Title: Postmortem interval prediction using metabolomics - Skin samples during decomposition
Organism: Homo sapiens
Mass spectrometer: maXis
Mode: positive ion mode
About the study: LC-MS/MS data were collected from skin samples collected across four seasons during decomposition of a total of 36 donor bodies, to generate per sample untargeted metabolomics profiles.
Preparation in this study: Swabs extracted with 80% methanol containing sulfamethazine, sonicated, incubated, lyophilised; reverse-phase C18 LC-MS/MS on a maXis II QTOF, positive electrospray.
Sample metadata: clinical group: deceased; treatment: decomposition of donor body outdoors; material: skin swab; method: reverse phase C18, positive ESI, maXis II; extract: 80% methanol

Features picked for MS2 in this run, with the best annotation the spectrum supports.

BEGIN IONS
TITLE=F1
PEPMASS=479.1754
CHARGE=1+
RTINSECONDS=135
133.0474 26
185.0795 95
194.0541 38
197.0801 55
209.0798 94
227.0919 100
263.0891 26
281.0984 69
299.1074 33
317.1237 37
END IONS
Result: Level 3: C20H30O13 | [M+H]+ | Kelampayoside A or isomer | OCC1(O)COC(OCC2OC(Oc3cc(OC)c(OC)c(OC)c3)C(O)C(O)C2O)C1O Ambiguous: 2-[(3,4,5-trihydroxyoxan-2-yl)oxymethyl]-6-(3,4,5-trimethoxyphenoxy)oxane-3,4,5-triol (COc1cc(OC2OC(COC3OCC(O)C(O)C3O)C(O)C(O)C2O)cc(OC)c1OC) fits too. Belongs to Organic oxygen compounds > Organooxygen compounds.
Peak formulas, by exact mass: m/z 185.0795 C9H13O4+; m/z 197.0801 C10H13O4+; m/z 209.0798 C11H13O4+; m/z 227.0919 C11H15O5+; m/z 263.0891 C14H15O5+

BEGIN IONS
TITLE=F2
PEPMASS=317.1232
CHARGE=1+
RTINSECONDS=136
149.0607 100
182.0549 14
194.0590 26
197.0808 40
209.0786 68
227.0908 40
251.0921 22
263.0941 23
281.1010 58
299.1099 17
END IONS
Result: Composition C14H21O8+; not identified further. May be an in-source fragment.
Peak formulas, by exact mass: m/z 149.0607 C9H9O2+; m/z 197.0808 C10H13O4+; m/z 227.0908 C11H15O5+ loss of C3H6O3; m/z 251.0921 C13H15O5+ loss of CH6O3; m/z 263.0941 C14H15O5+ loss of 3 H2O; m/z 281.1010 C14H17O6+ loss of 2 H2O; m/z 299.1099 C14H19O7+ loss of H2O

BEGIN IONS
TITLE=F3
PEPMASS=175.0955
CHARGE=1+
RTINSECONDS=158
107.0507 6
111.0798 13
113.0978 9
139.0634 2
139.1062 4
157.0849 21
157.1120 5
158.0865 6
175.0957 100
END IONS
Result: C8H15O4+; most likely C8H14O4 as [M+H]+. No structure assigned.
Peak formulas, by exact mass: m/z 107.0507 C7H7O+ loss of CH8O3; m/z 111.0798 C7H11O+ loss of CH2O2 + H2O; m/z 113.0978 C7H13O+ loss of CH2O3; m/z 157.0849 C8H13O3+ loss of H2O; m/z 175.0957 C8H15O4+ precursor
Candidates for C8H14O4 [M+H]+, with the chance of each: Suberic acid, O=C(O)CCCCCCC(=O)O, p=0.19; not listed, p=0.81

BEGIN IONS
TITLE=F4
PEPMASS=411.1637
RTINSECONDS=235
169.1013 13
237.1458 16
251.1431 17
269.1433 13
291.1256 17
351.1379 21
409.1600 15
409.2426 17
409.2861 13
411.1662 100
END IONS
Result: No confident match or formula.

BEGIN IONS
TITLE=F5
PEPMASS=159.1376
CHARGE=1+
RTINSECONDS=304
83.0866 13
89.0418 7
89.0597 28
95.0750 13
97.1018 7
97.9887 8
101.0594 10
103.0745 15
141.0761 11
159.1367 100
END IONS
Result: C9H19O2+; most likely C9H18O2 as [M+H]+. No structure assigned.
Peak formulas, by exact mass: m/z 83.0866 C6H11+ loss of C3H8O2; m/z 97.1018 C7H13+ loss of C2H6O2; m/z 101.0594 C5H9O2+ loss of C4H10; m/z 103.0745 C5H11O2+ loss of C4H8; m/z 159.1367 C9H19O2+ precursor
Candidates for C9H18O2 [M+H]+, with the chance of each: Perlargonic acid, CCCCCCCCC(=O)O, p=0.45; Methyl n-octanoate, CCCCCCCC(=O)OC, p=0.11; 7-methyloctanoic acid, CC(C)CCCCCC(=O)O, p=0.04; not listed, p=0.40

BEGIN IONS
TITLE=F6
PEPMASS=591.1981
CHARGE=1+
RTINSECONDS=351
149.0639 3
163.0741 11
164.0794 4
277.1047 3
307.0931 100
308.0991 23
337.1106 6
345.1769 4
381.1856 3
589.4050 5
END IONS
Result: Composition C34H32NaO8+; not identified further. Likely class: Benzene and substituted derivatives.
Peak formulas, by exact mass: m/z 307.0931 C17H16NaO4+; m/z 337.1106 C20H17O5+

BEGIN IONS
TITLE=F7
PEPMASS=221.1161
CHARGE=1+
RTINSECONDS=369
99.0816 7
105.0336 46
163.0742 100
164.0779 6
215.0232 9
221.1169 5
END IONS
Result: Composition C13H17O3+; not identified further.
Peak formulas, by exact mass: m/z 99.0816 C6H11O+; m/z 105.0336 C7H5O+; m/z 163.0742 C10H11O2+ loss of C3H6O; m/z 221.1169 C13H17O3+ precursor

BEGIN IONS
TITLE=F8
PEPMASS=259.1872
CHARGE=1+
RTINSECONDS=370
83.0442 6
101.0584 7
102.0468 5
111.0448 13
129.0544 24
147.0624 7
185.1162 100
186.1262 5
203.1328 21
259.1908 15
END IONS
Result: C14H27O4+; most likely C14H26O4 as [M+H]+. No structure assigned. Likely class: Fatty Acyls.
Peak formulas, by exact mass: m/z 101.0584 C5H9O2+; m/z 111.0448 C6H7O2+; m/z 129.0544 C6H9O3+; m/z 185.1162 C10H17O3+ loss of C4H10O; m/z 259.1908 C14H27O4+ precursor
Candidates for C14H26O4 [M+H]+, with the chance of each: dibutyladipate, CCCCOC(=O)CCCCC(=O)OCCCC, p=0.30; Diisobutyl adipate, CC(C)COC(=O)CCCCC(=O)OCC(C)C, p=0.17; bis(2-methylpropyl) 2,3-dimethylbutanedioate, CC(C)COC(=O)C(C)C(C)C(=O)OCC(C)C, p=0.03; not listed, p=0.50
